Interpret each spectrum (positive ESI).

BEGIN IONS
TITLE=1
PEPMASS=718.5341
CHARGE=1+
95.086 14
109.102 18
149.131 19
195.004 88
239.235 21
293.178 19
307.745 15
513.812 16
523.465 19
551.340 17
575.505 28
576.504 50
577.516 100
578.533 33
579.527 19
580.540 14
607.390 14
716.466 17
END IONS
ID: phosphatidylethanolamine; PE 34:1; C39H76NO8P; [M+H]+. tR 9.3 min.
Peaks:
  m/z 95.086 C7H11+
  m/z 149.131 C11H17+
  m/z 195.004 C5H8O6P+
  m/z 239.235 C16H31O+
  m/z 575.505 C37H67O4+
  m/z 577.516 C37H69O4+

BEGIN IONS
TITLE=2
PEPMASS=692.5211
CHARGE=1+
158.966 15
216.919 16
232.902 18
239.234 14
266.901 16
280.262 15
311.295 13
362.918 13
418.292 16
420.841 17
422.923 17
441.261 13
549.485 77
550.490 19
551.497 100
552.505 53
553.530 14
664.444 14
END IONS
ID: [M+H]+ of PE 32:0, C37H74NO8P (rule-based lipid annotation). Only the total of carbons and double bonds is known. tR 13.3 min.
Peaks:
  m/z 280.262 C18H34NO+
  m/z 311.295 C20H39O2+
  m/z 441.261 C20H42O8P+
  m/z 549.485 C35H65O4+

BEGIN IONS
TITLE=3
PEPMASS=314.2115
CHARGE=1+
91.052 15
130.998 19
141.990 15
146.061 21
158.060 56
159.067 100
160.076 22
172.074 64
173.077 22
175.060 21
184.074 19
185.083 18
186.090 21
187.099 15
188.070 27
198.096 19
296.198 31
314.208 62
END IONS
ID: C20H28NO2+; most likely C20H27NO2 as [M+H]+. No structure assigned. (p = 0.80). tR 6.6 min.
Peaks:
  m/z 146.061 C9H8NO+
  m/z 158.060 C10H8NO+
  m/z 160.076 C10H10NO+
  m/z 172.074 C11H10NO+
  m/z 184.074 C12H10NO+
  m/z 186.090 C12H12NO+
  m/z 188.070 C11H10NO2+
  m/z 296.198 C20H26NO+ (H2O lost)
  m/z 314.208 C20H28NO2+ precursor

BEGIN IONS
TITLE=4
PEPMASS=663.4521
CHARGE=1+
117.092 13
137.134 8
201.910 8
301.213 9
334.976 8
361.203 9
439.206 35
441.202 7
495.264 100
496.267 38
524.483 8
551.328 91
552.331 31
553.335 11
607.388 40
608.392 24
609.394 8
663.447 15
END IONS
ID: Level 3: C42H63O4P | [M+H]+ | Tris(2,4-di-tert-butylphenyl)phosphate or isomer | c1cc(C(C)(C)C)cc(C(C)(C)C)c1OP(=O)(Oc1ccc(C(C)(C)C)cc1C(C)(C)C)Oc1ccc(C(C)(C)C)cc1C(C)(C)C. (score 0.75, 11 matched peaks). tR 9.0 min.
Peaks:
  m/z 495.264 C30H40O4P+
  m/z 551.328 C34H48O4P+
  m/z 607.388 C38H56O4P+ (C4H8 lost)
  m/z 663.447 C42H64O4P+ precursor

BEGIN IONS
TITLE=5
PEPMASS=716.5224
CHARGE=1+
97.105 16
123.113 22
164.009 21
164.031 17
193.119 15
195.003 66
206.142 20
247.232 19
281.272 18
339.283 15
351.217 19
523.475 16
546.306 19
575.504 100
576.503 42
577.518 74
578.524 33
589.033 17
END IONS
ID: Level 3: PE 34:2 | C39H74NO8P | [M+H]+. tR 9.2 min.
Peaks:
  m/z 164.009 C4H7NO4P+
  m/z 351.217 C20H31O5+
  m/z 575.504 C37H67O4+
  m/z 577.518 C37H69O4+

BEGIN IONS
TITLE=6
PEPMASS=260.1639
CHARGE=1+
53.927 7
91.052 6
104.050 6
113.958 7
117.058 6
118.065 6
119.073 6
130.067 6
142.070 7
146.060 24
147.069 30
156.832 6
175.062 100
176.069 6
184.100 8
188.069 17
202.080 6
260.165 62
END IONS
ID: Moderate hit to 2-heptyl-3-hydroxy-4(1H)-Quinolone, CCCCCCCc1[nH]c2ccccc2c(=O)c1O; C16H21NO2 as [M+H]+. The formula is firmer than the structure. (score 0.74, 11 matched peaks). tR 12.4 min.
Peaks:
  m/z 104.050 C7H6N+
  m/z 118.065 C8H8N+
  m/z 146.060 C9H8NO+
  m/z 176.069 C10H10NO2+ (C6H12 lost)
  m/z 188.069 C11H10NO2+ (C5H12 lost)
  m/z 260.165 C16H22NO2+ precursor

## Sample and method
Source: Pseudomonas aeruginosa
Mass spectrometer: maXis
Preparation in this study: Isolates grown on Todd Hewitt agar plates, extracted and analyzed by LC-MS on a maXis qTOF.
Material: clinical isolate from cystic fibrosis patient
Medium: Todd Hewitt agar
Dataset: CF Strains Todd Hewitt Agar
MassIVE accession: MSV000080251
